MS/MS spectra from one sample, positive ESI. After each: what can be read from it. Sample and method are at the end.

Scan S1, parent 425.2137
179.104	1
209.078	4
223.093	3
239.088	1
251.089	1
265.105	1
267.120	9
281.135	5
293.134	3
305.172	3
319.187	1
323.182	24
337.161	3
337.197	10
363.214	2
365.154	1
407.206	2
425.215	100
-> Likely formula C20H34O8 ([M+Na]+, ion C20H34NaO8+). Confidence 0.99. Retention time: 4.4 min.
Assigned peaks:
  179.104 = C9H16NaO2+
  209.078 = C9H14NaO4+
  223.093 = C10H16NaO4+
  239.088 = C10H16NaO5+
  265.105 = C12H18NaO5+
  267.120 = C12H20NaO5+
  281.135 = C13H22NaO5+
  293.134 = C14H22NaO5+
  305.172 = C16H26NaO4+
  319.187 = C17H28NaO4+
  323.182 = C16H28NaO5+
  337.161 = C16H26NaO6+ loss of C4H8O2
  337.197 = C17H30NaO5+ loss of C3H4O3
  363.214 = C19H32NaO5+ loss of CH2O3
  425.215 = C20H34NaO8+ precursor

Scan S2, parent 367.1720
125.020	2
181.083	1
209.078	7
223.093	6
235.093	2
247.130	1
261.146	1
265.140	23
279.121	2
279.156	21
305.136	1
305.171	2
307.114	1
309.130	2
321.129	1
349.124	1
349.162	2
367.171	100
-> Likely formula C17H28O7 ([M+Na]+, ion C17H28NaO7+). Confidence 0.91. Retention time: 3.8 min.
Assigned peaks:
  125.020 = C4H6NaO3+
  209.078 = C9H14NaO4+
  223.093 = C10H16NaO4+
  235.093 = C11H16NaO4+
  247.130 = C13H20NaO3+
  261.146 = C14H22NaO3+
  265.140 = C13H22NaO4+
  279.156 = C14H24NaO4+ loss of C3H4O3
  305.171 = C16H26NaO4+ loss of CH2O3
  307.114 = C14H20NaO6+ loss of C3H8O
  309.130 = C14H22NaO6+ loss of C3H6O
  349.162 = C17H26NaO6+ loss of H2O
  367.171 = C17H28NaO7+ precursor

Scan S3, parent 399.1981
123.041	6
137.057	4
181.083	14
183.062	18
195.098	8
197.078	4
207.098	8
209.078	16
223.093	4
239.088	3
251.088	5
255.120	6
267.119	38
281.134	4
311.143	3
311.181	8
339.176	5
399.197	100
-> Likely formula C18H32O8 ([M+Na]+, ion C18H32NaO8+). Confidence 0.95. Retention time: 4.4 min.
Assigned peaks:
  137.057 = C6H10NaO2+
  181.083 = C8H14NaO3+
  183.062 = C7H12NaO4+
  195.098 = C9H16NaO3+
  197.078 = C8H14NaO4+
  207.098 = C10H16NaO3+
  209.078 = C9H14NaO4+
  223.093 = C10H16NaO4+
  239.088 = C10H16NaO5+
  251.088 = C11H16NaO5+
  255.120 = C11H20NaO5+
  267.119 = C12H20NaO5+
  281.134 = C13H22NaO5+
  311.181 = C15H28NaO5+ loss of C3H4O3
  339.176 = C16H28NaO6+ loss of C2H4O2
  399.197 = C18H32NaO8+ precursor

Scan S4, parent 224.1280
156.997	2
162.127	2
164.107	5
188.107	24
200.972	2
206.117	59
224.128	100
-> Ion formula C12H18NO3+; adduct and structure open. Confidence 1.00. Retention time: 1.4 min.
Assigned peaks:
  164.107 = C10H14NO+ loss of C2H4O2
  188.107 = C12H14NO+ loss of 2 H2O
  206.117 = C12H16NO2+ loss of H2O
  224.128 = C12H18NO3+ precursor

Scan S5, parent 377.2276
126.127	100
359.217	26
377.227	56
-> Likely formula C17H32N2O7 ([M+H]+, ion C17H33N2O7+). Likely class: Carboxylic acids and derivatives. Confidence 0.97. Retention time: 1.4 min.
Assigned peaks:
  126.127 = C8H16N+
  359.217 = C17H31N2O6+ loss of H2O
  377.227 = C17H33N2O7+ precursor
Structure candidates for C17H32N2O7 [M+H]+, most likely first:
  CCCC1CC(C(=O)NC(C(C)O)C2OC(O)C(O)C(O)C2O)N(C)C1: 0.32
  something else: 0.68

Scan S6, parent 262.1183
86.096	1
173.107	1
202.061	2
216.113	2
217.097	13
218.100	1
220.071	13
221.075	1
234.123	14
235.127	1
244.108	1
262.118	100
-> Neutral formula C13H15N3O3 ([M+H]+); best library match Imazapyr, SMILES CC(C)C1(C)N=C(c2ncccc2C(=O)O)NC1=O. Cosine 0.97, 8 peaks. Retention time: 3.4 min.
Assigned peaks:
  86.096 = C5H12N+
  173.107 = C11H13N2+ loss of C2H3NO3
  202.061 = C10H8N3O2+ loss of C3H8O
  216.113 = C12H14N3O+ loss of CH2O2
  217.097 = C12H13N2O2+ loss of CH3NO
  220.071 = C10H10N3O3+ loss of C3H6
  234.123 = C12H16N3O2+ loss of CO
  244.108 = C13H14N3O2+ loss of H2O
  262.118 = C13H16N3O3+ precursor

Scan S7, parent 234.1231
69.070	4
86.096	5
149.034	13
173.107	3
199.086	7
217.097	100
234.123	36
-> Ion formula C12H16N3O2+; adduct and structure open. Confidence 1.00. Retention time: 3.5 min.
Assigned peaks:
  86.096 = C5H12N+
  149.034 = C7H5N2O2+ loss of C5H11N
  199.086 = C12H11N2O+ loss of H2O + NH3
  217.097 = C12H13N2O2+ loss of NH3
  234.123 = C12H16N3O2+ precursor

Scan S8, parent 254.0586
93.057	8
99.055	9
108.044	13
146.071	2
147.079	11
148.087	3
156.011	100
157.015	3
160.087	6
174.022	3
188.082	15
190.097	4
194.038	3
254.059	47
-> Likely formula C10H11N3O3S ([M+H]+, ion C10H12N3O3S+). Likely class: Benzene and substituted derivatives. Confidence 0.98. Retention time: 4.3 min.
Assigned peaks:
  99.055 = C4H7N2O+
  108.044 = C6H6NO+
  147.079 = C8H9N3+•
  156.011 = C6H6NO2S+ loss of C4H6N2O
  160.087 = C9H10N3+ loss of CH2O3S
  188.082 = C10H10N3O+ loss of H2O2S
  190.097 = C10H12N3O+ loss of O2S
  254.059 = C10H12N3O3S+ precursor

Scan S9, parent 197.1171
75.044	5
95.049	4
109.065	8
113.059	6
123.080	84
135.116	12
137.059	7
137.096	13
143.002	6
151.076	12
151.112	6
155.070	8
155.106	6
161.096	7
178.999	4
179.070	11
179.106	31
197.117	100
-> Ion formula C11H17O3+; adduct and structure open. Confidence 1.00. Retention time: 0.8 min.
Assigned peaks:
  75.044 = C3H7O2+
  95.049 = C6H7O+
  109.065 = C7H9O+ loss of C4H8O2
  113.059 = C6H9O2+ loss of C5H8O
  123.080 = C8H11O+ loss of C3H6O2
  135.116 = C10H15+ loss of CH2O3
  137.059 = C8H9O2+ loss of C3H8O
  137.096 = C9H13O+ loss of C2H4O2
  151.112 = C10H15O+ loss of CH2O2
  155.070 = C8H11O3+ loss of C3H6
  155.106 = C9H15O2+ loss of C2H2O
  161.096 = C11H13O+ loss of 2 H2O
  179.106 = C11H15O2+ loss of H2O
  197.117 = C11H17O3+ precursor

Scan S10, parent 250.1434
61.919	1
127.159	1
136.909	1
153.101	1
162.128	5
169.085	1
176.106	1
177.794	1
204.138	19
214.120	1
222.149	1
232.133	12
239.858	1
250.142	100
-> Ion formula C14H20NO3+; adduct and structure open. Confidence 1.00. Retention time: 2.3 min.
Assigned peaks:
  162.128 = C11H16N+ loss of C3H4O3
  169.085 = C9H13O3+ loss of C5H7N
  176.106 = C11H14NO+ loss of C3H6O2
  204.138 = C13H18NO+ loss of CH2O2
  222.149 = C13H20NO2+ loss of CO
  232.133 = C14H18NO2+ loss of H2O
  250.142 = C14H20NO3+ precursor

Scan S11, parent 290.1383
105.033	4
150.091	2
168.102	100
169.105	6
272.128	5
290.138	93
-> Putatively Benzoylecgonine (C16H19NO4, [M+H]+): CN1C2CCC1C(C(=O)O)C(OC(=O)c1ccccc1)C2. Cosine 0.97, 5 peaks. Retention time: 3.3 min.
Assigned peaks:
  105.033 = C7H5O+ benzoyl
  150.091 = C9H12NO+
  168.102 = C9H14NO2+ from *C1CC2CCC(C1C(=O)O)N2C
  272.128 = C16H18NO3+ loss of H2O
  290.138 = C16H20NO4+ precursor

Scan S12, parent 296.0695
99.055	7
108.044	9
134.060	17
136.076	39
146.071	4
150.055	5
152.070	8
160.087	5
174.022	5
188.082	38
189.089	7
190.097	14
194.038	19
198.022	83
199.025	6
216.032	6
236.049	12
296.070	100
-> [M+H]+, C12H13N3O4S, CC(=O)Nc1ccc(S(=O)(=O)Nc2cc(C)on2)cc1, Acetyl-sulfamethoxazole [level 2]. Retention time: 4.7 min.
Assigned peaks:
  134.060 = C8H8NO+ from *c1ccc(NC(C)=O)cc1
  136.076 = C8H10NO+ from *c1ccc(NC(C)=O)cc1
  146.071 = C8H8N3+
  150.055 = C8H8NO2+
  152.070 = C8H10NO2+
  160.087 = C9H10N3+
  174.022 = C6H8NO3S+
  188.082 = C10H10N3O+
  190.097 = C10H12N3O+
  194.038 = C8H8N3OS+
  198.022 = C8H8NO3S+ from *S(=O)(=O)c1ccc(NC(C)=O)cc1
  216.032 = C8H10NO4S+ loss of C4H4N2
  236.049 = C10H10N3O2S+ loss of C2H4O2
  296.070 = C12H14N3O4S+ precursor

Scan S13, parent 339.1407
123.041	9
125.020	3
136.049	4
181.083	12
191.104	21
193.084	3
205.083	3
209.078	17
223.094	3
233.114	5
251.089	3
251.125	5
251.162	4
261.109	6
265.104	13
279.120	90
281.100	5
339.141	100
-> Likely formula C15H24O7 ([M+Na]+, ion C15H24NaO7+). Confidence 0.94. Retention time: 4.6 min.
Assigned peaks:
  181.083 = C8H14NaO3+
  191.104 = C10H16NaO2+
  209.078 = C9H14NaO4+
  233.114 = C12H18NaO3+
  251.125 = C12H20NaO4+ loss of C3H4O3
  251.162 = C13H24NaO3+ loss of C2O4
  261.109 = C13H18NaO4+ loss of C2H6O3
  265.104 = C12H18NaO5+ loss of C3H6O2
  279.120 = C13H20NaO5+ loss of C2H4O2
  281.100 = C12H18NaO6+ loss of C3H6O
  339.141 = C15H24NaO7+ precursor

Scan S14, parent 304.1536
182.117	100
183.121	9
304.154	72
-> Level 2: Cocaine | C17H21NO4 | [M+H]+ | COC(=O)C1C(OC(=O)c2ccccc2)CC2CCC1N2C. Retention time: 4.0 min.
Assigned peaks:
  182.117 = C10H16NO2+ from *C1CC2CCC(C1C(=O)OC)N2C
  304.154 = C17H22NO4+ precursor

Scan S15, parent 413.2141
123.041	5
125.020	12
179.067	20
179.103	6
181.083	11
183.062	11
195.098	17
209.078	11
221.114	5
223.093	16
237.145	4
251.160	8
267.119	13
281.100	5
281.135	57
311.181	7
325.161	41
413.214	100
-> Likely formula C19H34O8 ([M+Na]+, ion C19H34NaO8+). Confidence 0.93. Retention time: 4.5 min.
Assigned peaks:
  125.020 = C4H6NaO3+
  179.067 = C8H12NaO3+
  179.103 = C9H16NaO2+
  181.083 = C8H14NaO3+
  183.062 = C7H12NaO4+
  195.098 = C9H16NaO3+
  209.078 = C9H14NaO4+
  221.114 = C11H18NaO3+
  223.093 = C10H16NaO4+
  237.145 = C12H22NaO3+
  251.160 = C13H24NaO3+
  267.119 = C12H20NaO5+
  281.135 = C13H22NaO5+
  311.181 = C15H28NaO5+
  325.161 = C15H26NaO6+ loss of C4H8O2
  413.214 = C19H34NaO8+ precursor

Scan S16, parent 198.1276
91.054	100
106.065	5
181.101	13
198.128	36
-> Ion formula C14H16N+; adduct and structure open. Confidence 1.00. Retention time: 3.7 min.
Assigned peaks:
  91.054 = C7H7+
  106.065 = C7H8N+ loss of C7H8
  181.101 = C14H13+ loss of NH3
  198.128 = C14H16N+ precursor

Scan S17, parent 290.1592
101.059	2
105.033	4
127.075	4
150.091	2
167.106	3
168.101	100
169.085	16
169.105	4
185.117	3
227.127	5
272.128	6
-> Ion formula probably C13H24NO6+. Another ion of the same compound would help confirm this. Confidence 0.84. Retention time: 3.3 min.
Assigned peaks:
  168.101 = C9H14NO2+
  169.085 = C9H13O3+
  227.127 = C12H19O4+ loss of CH5NO2

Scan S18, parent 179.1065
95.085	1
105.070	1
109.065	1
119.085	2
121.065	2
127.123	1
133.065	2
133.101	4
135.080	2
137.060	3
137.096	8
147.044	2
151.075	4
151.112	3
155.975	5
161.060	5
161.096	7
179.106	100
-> Ion formula C11H15O2+; adduct and structure open. Confidence 1.00. Retention time: 0.9 min.
Assigned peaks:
  95.085 = C7H11+ loss of C4H4O2
  105.070 = C8H9+ loss of C3H6O2
  109.065 = C7H9O+ loss of C4H6O
  119.085 = C9H11+ loss of C2H4O2
  121.065 = C8H9O+ loss of C3H6O
  133.065 = C9H9O+ loss of C2H6O
  133.101 = C10H13+ loss of CH2O2
  135.080 = C9H11O+ loss of C2H4O
  137.060 = C8H9O2+ loss of C3H6
  137.096 = C9H13O+ loss of C2H2O
  151.075 = C9H11O2+ loss of C2H4
  151.112 = C10H15O+ loss of CO
  161.096 = C11H13O+ loss of H2O
  179.106 = C11H15O2+ precursor

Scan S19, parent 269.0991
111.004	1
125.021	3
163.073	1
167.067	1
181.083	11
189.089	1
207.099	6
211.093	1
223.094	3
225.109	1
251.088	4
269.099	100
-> Likely formula C11H18O6 ([M+Na]+, ion C11H18NaO6+). Confidence 0.99. Retention time: 2.3 min.
Assigned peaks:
  111.004 = C3H4NaO3+
  125.021 = C4H6NaO3+
  167.067 = C7H12NaO3+
  181.083 = C8H14NaO3+ loss of C3H4O3
  189.089 = C10H14NaO2+ loss of CH4O4
  207.099 = C10H16NaO3+ loss of CH2O3
  211.093 = C9H16NaO4+ loss of C2H2O2
  223.094 = C10H16NaO4+ loss of CH2O2
  225.109 = C10H18NaO4+ loss of CO2
  251.088 = C11H16NaO5+ loss of H2O
  269.099 = C11H18NaO6+ precursor

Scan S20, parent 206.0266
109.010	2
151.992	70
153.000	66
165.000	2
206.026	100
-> Ion formula probably C10H8NO2S+. Another ion of the same compound would help confirm this. Confidence 0.72. Retention time: 2.4 min.
Assigned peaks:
  151.992 = C7H4O2S+•
  153.000 = C7H5O2S+ loss of C3H3N
  206.026 = C10H8NO2S+ precursor

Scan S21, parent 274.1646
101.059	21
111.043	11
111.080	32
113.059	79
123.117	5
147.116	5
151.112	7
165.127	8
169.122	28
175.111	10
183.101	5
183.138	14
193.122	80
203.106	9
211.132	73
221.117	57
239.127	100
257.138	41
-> Ion formula C13H24NO5+; adduct and structure open. Confidence 1.00. Retention time: 4.5 min.
Assigned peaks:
  101.059 = C5H9O2+
  111.043 = C6H7O2+
  111.080 = C7H11O+
  113.059 = C6H9O2+
  123.117 = C9H15+
  147.116 = C11H15+
  151.112 = C10H15O+
  165.127 = C11H17O+
  169.122 = C10H17O2+
  175.111 = C12H15O+ loss of CH9NO4
  183.101 = C10H15O3+ loss of C3H9NO2
  183.138 = C11H19O2+ loss of C2H5NO3
  193.122 = C12H17O2+ loss of CH7NO3
  203.106 = C13H15O2+ loss of H9NO3
  211.132 = C12H19O3+ loss of CH5NO2
  221.117 = C13H17O3+ loss of 2 H2O + NH3
  239.127 = C13H19O4+ loss of H2O + NH3
  257.138 = C13H21O5+ loss of NH3

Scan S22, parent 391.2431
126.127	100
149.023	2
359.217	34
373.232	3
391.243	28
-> Likely formula C18H34N2O7 ([M+H]+, ion C18H35N2O7+). Confidence 0.82. Retention time: 0.6 min.
Assigned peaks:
  126.127 = C8H16N+
  359.217 = C17H31N2O6+ loss of CH4O
  391.243 = C18H35N2O7+ precursor
Structure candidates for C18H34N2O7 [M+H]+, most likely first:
  CCCC1CC(C(=O)NC(C(C)O)C2OC(OC)C(O)C(O)C2O)N(C)C1 (in silico): 0.20
  something else: 0.80

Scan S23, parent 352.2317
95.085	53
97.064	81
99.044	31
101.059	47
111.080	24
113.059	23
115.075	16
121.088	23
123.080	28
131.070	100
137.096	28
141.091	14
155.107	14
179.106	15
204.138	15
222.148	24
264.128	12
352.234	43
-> Ion formula C16H34NO7+; adduct and structure open. Confidence 0.97. Retention time: 4.3 min.
Assigned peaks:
  95.085 = C7H11+
  97.064 = C6H9O+
  99.044 = C5H7O2+
  101.059 = C5H9O2+
  111.080 = C7H11O+
  113.059 = C6H9O2+
  115.075 = C6H11O2+
  123.080 = C8H11O+
  131.070 = C6H11O3+
  137.096 = C9H13O+
  141.091 = C8H13O2+
  155.107 = C9H15O2+
  179.106 = C11H15O2+
  204.138 = C13H18NO+
  222.148 = C13H20NO2+
  352.234 = C16H34NO7+ precursor

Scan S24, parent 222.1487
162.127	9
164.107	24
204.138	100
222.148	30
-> Ion formula C13H20NO2+; adduct and structure open. Confidence 1.00. Retention time: 2.0 min.
Assigned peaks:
  162.127 = C11H16N+ loss of C2H4O2
  164.107 = C10H14NO+ loss of C3H6O
  204.138 = C13H18NO+ loss of H2O
  222.148 = C13H20NO2+ precursor

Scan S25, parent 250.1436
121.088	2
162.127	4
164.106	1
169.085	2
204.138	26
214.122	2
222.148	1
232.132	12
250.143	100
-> Ion formula C14H20NO3+; adduct and structure open. Confidence 1.00. Retention time: 1.8 min.
Assigned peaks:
  162.127 = C11H16N+ loss of C3H4O3
  169.085 = C9H13O3+ loss of C5H7N
  204.138 = C13H18NO+ loss of CH2O2
  214.122 = C14H16NO+ loss of 2 H2O
  232.132 = C14H18NO2+ loss of H2O
  250.143 = C14H20NO3+ precursor

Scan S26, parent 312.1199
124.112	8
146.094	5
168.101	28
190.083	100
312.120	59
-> Best structure, with high confidence: Benzoylecgonine, CN1C2CCC1C(C(=O)O)C(OC(=O)c1ccccc1)C2 (C16H19NO4, [M+Na]+). Confidence 0.93. Retention time: 3.4 min.
Assigned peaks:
  124.112 = C8H14N+
  146.094 = C8H13NNa+
  168.101 = C9H14NO2+ from *C1CC2CCC(C1C(=O)O)N2C
  190.083 = C9H13NNaO2+
  312.120 = C16H19NNaO4+ precursor
Structure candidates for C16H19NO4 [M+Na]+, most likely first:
  Benzoylecgonine, CN1C2CCC1C(C(=O)O)C(OC(=O)c1ccccc1)C2: 0.93
  something else: 0.07

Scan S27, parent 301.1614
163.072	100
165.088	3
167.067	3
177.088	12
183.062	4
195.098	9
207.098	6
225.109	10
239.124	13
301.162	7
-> Likely formula C11H20N6O4 ([M+H]+, ion C11H21N6O4+). Confidence 0.94. Retention time: 4.4 min.
Assigned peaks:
  163.072 = C6H7N6+
  195.098 = C7H11N6O+
  207.098 = C8H11N6O+ loss of C3H10O3
  225.109 = C8H13N6O2+ loss of C3H8O2
  239.124 = C9H15N6O2+ loss of C2H6O2
  301.162 = C11H21N6O4+ precursor
Structure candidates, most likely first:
  COCNc1nc(N(CO)COC)nc(N(CO)COC)n1 as [M+H-H2O]+: 0.18
  COCNc1nc(NC(C)=O)nc(N(COC)COC)n1 as [M+H]+: 0.07
  COCN(CO)c1nc(NCO)nc(N(COC)COC)n1 as [M+H-H2O]+: 0.06
  COCNc1nc(N(C)COC)nc(N(C=O)COC)n1 as [M+H]+: 0.04
  something else: 0.65

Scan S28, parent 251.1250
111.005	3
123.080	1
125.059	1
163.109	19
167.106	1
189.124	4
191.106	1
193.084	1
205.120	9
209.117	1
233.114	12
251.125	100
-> Likely formula C12H20O4 ([M+Na]+, ion C12H20NaO4+). Confidence 0.96. Retention time: 4.6 min.
Assigned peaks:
  111.005 = C3H4NaO3+
  123.080 = C8H11O+
  125.059 = C7H9O2+
  163.109 = C9H16NaO+ loss of C3H4O3
  167.106 = C10H15O2+ loss of C2H5NaO2
  189.124 = C11H18NaO+ loss of CH2O3
  193.084 = C9H14NaO3+ loss of C3H6O
  205.120 = C11H18NaO2+ loss of CH2O2
  209.117 = C12H17O3+ loss of H3NaO
  233.114 = C12H18NaO3+ loss of H2O
  251.125 = C12H20NaO4+ precursor

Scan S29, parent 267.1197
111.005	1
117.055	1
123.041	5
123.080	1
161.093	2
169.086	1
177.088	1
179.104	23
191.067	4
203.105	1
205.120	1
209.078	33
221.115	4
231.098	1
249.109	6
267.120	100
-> Likely formula C12H20O5 ([M+Na]+, ion C12H20NaO5+). Confidence 0.91. Retention time: 2.9 min.
Assigned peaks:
  161.093 = C9H14NaO+
  179.104 = C9H16NaO2+ loss of C3H4O3
  191.067 = C9H12NaO3+ loss of C3H8O2
  209.078 = C9H14NaO4+ loss of C3H6O
  221.115 = C11H18NaO3+ loss of CH2O2
  249.109 = C12H18NaO4+ loss of H2O
  267.120 = C12H20NaO5+ precursor

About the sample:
Mass spectrometer: LTQ Orbitrap Elite
Material: sea spray aerosol on filter
Run type: standard
Study: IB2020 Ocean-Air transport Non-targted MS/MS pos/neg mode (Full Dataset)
